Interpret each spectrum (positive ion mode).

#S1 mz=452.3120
strong (>30%): 110.0713 [C5H8N3+] 156.0768 [C6H10N3O2+] 452.3119 [precursor]
medium (5-30%): 95.0605 [C5H7N2+] 112.0867 [C5H10N3+] 406.3071 [C23H40N3O3+ (loss of CH2O2)]
weak (<5%): 83.0602 [C4H7N2+]
Ion C24H42N3O5+, likely [M+H]+ of C24H41N3O5; structure open. Class: Carboxylic acids and derivatives. Retention time: 240 s.
Structure candidates for C24H41N3O5 [M+H]+, most likely first: 9% O=C(O)CCCCCCCCCCCCCCCCC(=O)NC(Cc1cnc[nH]1)C(=O)O (in silico); 5% O=C(CCCCCCCC1OC1CCCCCCCCO)NC(Cc1cnc[nH]1)C(=O)O (in silico); 86% not listed

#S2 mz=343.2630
strong (>30%): 147.1169 [C11H15+] 149.1326 [C11H17+] 175.1482 [C13H19+] 199.1481 [C15H19+] 213.1638 [C16H21+] 307.2411 [C23H31+ (loss of 2 H2O)] 325.2521 [C23H33O+ (loss of H2O)] 343.2634 [precursor]
medium (5-30%): 79.0544 [C6H7+] 93.0700 [C7H9+] 95.0855 [C7H11+] 105.0701 [C8H9+] 107.0854 [C8H11+] 109.1011 [C8H13+] 119.0853 [C9H11+] 121.1013 [C9H13+] 133.1016 [C10H13+] 135.1164 [C10H15+] 145.1013 [C11H13+] 159.1173 [C12H15+] 161.1324 [C12H17+] 175.1117 [C12H15O+] 197.1326 [C15H17+] 201.1638 [C15H21+] 203.1806 211.1477 [C16H19+] 297.2219 [C21H29O+ (loss of C2H6O)] 326.2537
Composition C23H35O2+; not identified further. Retention time: 251 s.
Structure candidates for C23H34O2 [M+H]+, most likely first: 23% CC12CCC(O)CC1CCC1C2CCC23CC4CC4C(=O)C2CCC13; 7% CC12CCC(O)CC1=CCC1C2CCC2(C)C1CC1CCCC(=O)C12; 4% C#CC1(O)CCC2(C)C(CCC3C2CCC2(C)C(C(C)=O)CCC32)C1; 66% not listed

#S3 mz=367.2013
strong (>30%): 131.0491 [C9H7O+]
medium (5-30%): 72.0811 [C4H10N+] 103.0543 [C8H7+] 202.1225 [C13H16NO+] 219.1500 [C13H19N2O+] 220.1330 [C13H18NO2+] 237.1596 [C13H21N2O2+] 367.2057 [precursor]
weak (<5%): 115.0865 263.1392 [C14H19N2O3+]
Ion C22H27N2O3+, likely [M+H]+ of C22H26N2O3; structure open. Retention time: 252 s.
Structure candidates for C22H26N2O3 [M+H]+, most likely first: 13% O=C(C=Cc1ccccc1)NCCCCNC(=O)CCc1ccc(O)cc1 (in silico); 5% O=C(C=Cc1ccccc1)NCCCCNC(=O)C(O)Cc1ccccc1 (in silico); 82% not listed

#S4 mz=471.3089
strong (>30%): 471.3079 [precursor]
medium (5-30%): 81.0699 [C6H9+] 93.0698 [C7H9+] 95.0853 [C7H11+] 105.0702 [C8H9+] 107.0853 [C8H11+] 109.1013 [C8H13+] 119.0854 [C9H11+] 121.1010 [C9H13+] 123.0807 [C8H11O+] 133.1012 [C10H13+] 135.1168 [C10H15+] 143.0862 [C11H11+] 145.1013 [C11H13+] 147.1169 [C11H15+] 159.1168 [C12H15+] 161.1324 [C12H17+] 173.1321 [C13H17+] 175.1486 [C13H19+] 185.1323 [C14H17+] 187.1476 [C14H19+] 189.1268 [C13H17O+] 201.1259 201.1629 [C15H21+] 407.2928 [C28H39O2+ (loss of CH2O2 + H2O)] 453.2971
weak (<5%): 149.1323 [C11H17+] 217.1575
Composition C29H43O5+; not identified further. Retention time: 265 s.

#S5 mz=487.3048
strong (>30%): 149.0961 [C10H13O+] 441.3016
medium (5-30%): 55.0548 [C4H7+] 95.0857 [C7H11+] 107.0856 [C8H11+] 119.0858 [C9H11+] 131.0852 [C10H11+] 133.1010 [C10H13+] 135.1169 [C10H15+] 145.1012 [C11H13+] 147.1163 [C11H15+] 157.1011 [C12H13+] 159.1171 [C12H15+] 161.1324 [C12H17+] 171.1169 [C13H15+] 173.1325 [C13H17+] 175.1105 183.1168 [C14H15+] 185.1326 [C14H17+] 187.1481 [C14H19+] 199.1479 [C15H19+] 201.1642 [C15H21+] 217.1583 [C15H21O+] 219.1377 [C14H19O2+] 233.1546 423.2874 469.2928 487.3008 [precursor]
Composition C29H43O6+; not identified further. Retention time: 274 s.

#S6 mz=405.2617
strong (>30%): 405.2634 [precursor]
medium (5-30%): 81.0700 [C6H9+] 93.0699 [C7H9+] 95.0854 [C7H11+] 105.0700 [C8H9+] 107.0855 [C8H11+] 109.1012 [C8H13+] 119.0855 [C9H11+] 121.1011 [C9H13+] 133.1012 [C10H13+] 135.1169 [C10H15+] 145.1011 [C11H13+] 147.1171 [C11H15+] 159.1171 [C12H15+] 185.1328 [C14H17+] 323.2367 [C23H31O+ (loss of CH6O4)] 341.2476 [C23H33O2+ (loss of CH2O2 + H2O)] 351.2325 [C24H31O2+ (loss of 3 H2O)]
weak (<5%): 67.0545 [C5H7+] 114.0918 149.1321 [C11H17+] 161.1318 [C12H17+] 163.1117 [C11H15O+] 177.1279 [C12H17O+] 201.1637 [C15H21+] 211.1491 305.2260 [C23H29+] 333.2204 [C24H29O+ (loss of H8O4)]
Composition C24H37O5+; not identified further. Retention time: 291 s.

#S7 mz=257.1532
strong (>30%): 211.1481 [C16H19+ (loss of CH2O2)] 257.1536 [precursor]
medium (5-30%): 143.0851 [C11H11+] 145.1015 [C11H13+] 155.0862 [C12H11+] 157.1015 [C12H13+] 159.1165 [C12H15+ (loss of C5H6O2)] 169.1014 [C13H13+ (loss of C4H8O2)] 171.1163 [C13H15+ (loss of C4H6O2)] 183.1168 [C14H15+ (loss of C3H6O2)] 185.1320 [C14H17+ (loss of C3H4O2)] 187.1480 [C14H19+ (loss of C3H2O2)] 197.1320 [C15H17+ (loss of C2H4O2)] 214.1102 229.1593 [C16H21O+ (loss of CO)]
weak (<5%): 77.9915 81.0704 [C6H9+] 105.0701 [C8H9+] 108.1250 196.1240 199.1122 [C14H15O+ (loss of C3H6O)] 205.1065 224.1242 239.1799
Composition C17H21O2+; not identified further. Retention time: 294 s.

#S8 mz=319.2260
strong (>30%): 255.2101 [C19H27+ (loss of CH2O2 + H2O)] 273.2206 [C19H29O+ (loss of CH2O2)] 319.2248 [precursor]
medium (5-30%): 69.0703 [C5H9+] 93.0697 [C7H9+] 95.0854 [C7H11+] 107.0852 [C8H11+] 109.1010 [C8H13+] 123.1163 [C9H15+] 133.1019 [C10H13+] 147.1169 [C11H15+] 151.1118 [C10H15O+] 163.1116 [C11H15O+] 199.1483 [C15H19+] 245.2261 [C18H29+ (loss of C2H2O3)] 260.0684 263.1640 [C16H23O3+ (loss of C4H8)] 284.1635 296.1753 301.2158 [C20H29O2+ (loss of H2O)]
weak (<5%): 56.9652
Ion C20H31O3+, likely [M+H]+ of C20H30O3; structure open. Retention time: 305 s.
Structure candidates, most likely first: 12% Isosteviol, CC12CCC3C(CCC4C(C)(C(=O)O)CCCC34C)(CC1=O)C2 as [M+H]+; 9% Steviol, C=C1CC23CCC4C(C)(C(=O)O)CCCC4(C)C2CCC1(O)C3 as [M+H]+; 7% C=C1CCC2C(C)(C(=O)O)CCCC2(C)C1CCC(=CCO)CO as [M+H-H2O]+; 5% CC(C)C1=CC2(O)CCC3C(C)(C)CCCC34C(=O)OC24CC1 as [M+H]+; 67% not listed

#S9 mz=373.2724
strong (>30%): 355.2628 [C24H35O2+ (loss of H2O)]
medium (5-30%): 93.0699 [C7H9+] 95.0854 [C7H11+] 107.0850 [C8H11+] 109.1006 [C8H13+] 119.0847 [C9H11+] 135.1167 [C10H15+] 145.1012 [C11H13+] 147.1170 [C11H15+] 156.9852 157.1015 [C12H13+] 161.1326 [C12H17+] 171.1158 181.2190 185.1315 [C14H17+] 199.1485 [C15H19+] 227.1814 245.1539 [C16H21O2+] 265.9469 279.2045 331.0903 349.0589
Best ion formula, uncertain: C24H37O3+. Retention time: 309 s.

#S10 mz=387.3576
strong (>30%): 72.0810 [C4H10N+] 95.0854 [C7H11+] 126.0220 352.3207 [C22H42NO2+ (loss of H2O + NH3)] 369.3470 [C22H45N2O2+ (loss of H2O)] 387.3581 [precursor]
medium (5-30%): 55.0547 [C4H7+] 81.0700 [C6H9+] 93.0696 [C7H9+] 107.0856 [C8H11+] 109.1016 [C8H13+] 115.0756 [C6H11O2+] 119.0855 [C9H11+] 123.1167 [C9H15+] 133.1015 [C10H13+] 135.1168 [C10H15+] 145.1013 [C11H13+] 147.1171 [C11H15+] 149.1324 [C11H17+] 159.1169 [C12H15+] 161.1321 [C12H17+] 173.1327 [C13H17+] 179.1424 [C12H19O+] 353.3257 369.2794
weak (<5%): 121.1014 [C9H13+] 207.1390 238.7505
Ion C22H47N2O3+, likely [M+H]+ of C22H46N2O3; structure open. Retention time: 315 s.

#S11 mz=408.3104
strong (>30%): 337.2521 [C24H33O+ (loss of H9NO3)] 355.2631 [C24H35O2+ (loss of 2 H2O + NH3)] 373.2736 [C24H37O3+ (loss of H2O + NH3)]
medium (5-30%): 95.0854 [C7H11+] 107.0856 [C8H11+] 119.0853 [C9H11+] 121.1011 [C9H13+] 147.1168 [C11H15+] 159.1163 [C12H15+] 161.1324 [C12H17+] 173.1327 [C13H17+] 213.1634 [C16H21+] 243.2114 [C18H27+] 319.2429 [C24H31+ (loss of H11NO4)] 356.2681
weak (<5%): 105.0700 109.1012 [C8H13+] 133.1016 [C10H13+] 135.1168 145.1010 [C11H13+] 149.1324 175.1483 185.1326 199.1485 201.1645 [C15H21+] 227.1794 245.1905 408.3047
Composition C24H42NO4+; not identified further. Class: Steroids and steroid derivatives. Retention time: 348 s.

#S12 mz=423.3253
strong (>30%): 95.0856 [C7H11+] 107.0856 [C8H11+] 109.1014 [C8H13+] 119.0856 [C9H11+] 121.1013 [C9H13+] 159.1168 [C12H15+] 175.1482 [C13H19+] 201.1638 [C15H21+] 423.3259 [precursor]
medium (5-30%): 81.0699 [C6H9+] 93.0699 [C7H9+] 105.0696 [C8H9+] 131.0855 [C10H11+] 133.1013 [C10H13+] 145.1013 [C11H13+] 147.1171 [C11H15+] 149.1329 [C11H17+] 161.1328 [C12H17+] 163.1477 [C12H19+] 171.1170 [C13H15+] 173.1322 [C13H17+] 177.1640 [C13H21+] 187.1482 [C14H19+] 189.1633 [C14H21+] 199.1469 203.1792 [C15H23+] 213.1647 233.1536 [C15H21O2+]
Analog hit: Ursolic acid | CC1CCC2(C(=O)O)CCC3(C)C(=CCC4C5(C)CCC(O)C(C)(C)C5CCC43C)C2C1C | [M+H-H2O]+ | delta -16.0313 | -CH4. Ion formula C29H43O2+. Treat the relationship as a lead only. Retention time: 358 s.

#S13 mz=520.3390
strong (>30%): 104.1069 [C5H14NO+] 184.0733 [C5H15NO4P+]
medium (5-30%): 60.0811 [C3H10N+] 86.0965 [C5H12N+] 124.9998 [C2H6O4P+] 148.0038 520.3409 [precursor]
weak (<5%): 502.3283
lysophosphatidylcholine; LPC 18:2; C26H50NO7P; [M+H]+. Retention time: 361 s.

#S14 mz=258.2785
strong (>30%): 58.0656 [C3H8N+] 258.2792 [precursor]
weak (<5%): 62.0605 [C2H8NO+] 129.1442
Composition C16H36NO+; not identified further. Retention time: 368 s.

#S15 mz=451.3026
strong (>30%): 115.0366 [C3H8NaO3+] 451.3032 [precursor]
weak (<5%): 91.9134 171.0578 211.9658
Composition C24H44NaO6+; not identified further. Retention time: 371 s.
Structure candidates for C24H44O6 [M+Na]+, most likely first: 30% Sorbitan monooleate, CCCCCCCCC=CCCCCCCCC(=O)OCC(O)C1OCC(O)C1O; 5% Triheptanoin, CCCCCCC(=O)OCC(COC(=O)CCCCCC)OC(=O)CCCCCC; 65% not listed

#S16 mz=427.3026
strong (>30%): 115.0366 [C3H8NaO3+] 427.3030 [precursor]
weak (<5%): 81.0701 123.1167 151.0759 335.2547 [C19H36NaO3+ (loss of C3H8O3)]
Ion C22H44NaO6+, likely [M+Na]+ of C22H44O6; structure open. Retention time: 379 s.

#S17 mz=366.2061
strong (>30%): 351.1830 [C22H25NO3+•] 366.2062 [precursor]
medium (5-30%): 81.0699 [C6H9+] 109.1010 [C8H13+] 149.1325 [C11H17+] 161.1329 [C12H17+] 323.1884 [C21H25NO2+•]
Composition C23H28NO3+; not identified further. Retention time: 425 s.

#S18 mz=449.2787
strong (>30%): 431.2690 [C28H35N2O2+ (loss of H2O)]
medium (5-30%): 188.1066 [C12H14NO+] 202.1223 [C13H16NO+] 216.1379 [C14H18NO+] 361.1876 401.2224 [C26H29N2O2+ (loss of C2H8O)] 432.2706 449.2794 [precursor]
weak (<5%): 53.0491 62.0717 66.9480 110.9356 143.1120
Composition C28H37N2O3+; not identified further. Retention time: 450 s.

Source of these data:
Sample origin: Mus musculus
Mass spectrometer: Q Exactive
Preparation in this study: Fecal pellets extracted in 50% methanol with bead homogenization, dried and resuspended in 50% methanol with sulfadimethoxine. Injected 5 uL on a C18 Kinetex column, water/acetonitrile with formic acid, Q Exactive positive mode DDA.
Sample: latitude and longitude as deposited: 40.10 N, 107.25 W; time: day -1; treatment: heat-killed Mycobacterium vaccae immunization (vs vehicle); setting: chronic disruption of rhythms; method: C18 reverse phase, positive mode, Q Exactive; social defeat: SD; strain: C57BL/6N; material: feces
Dataset: ONR Primary - Stool
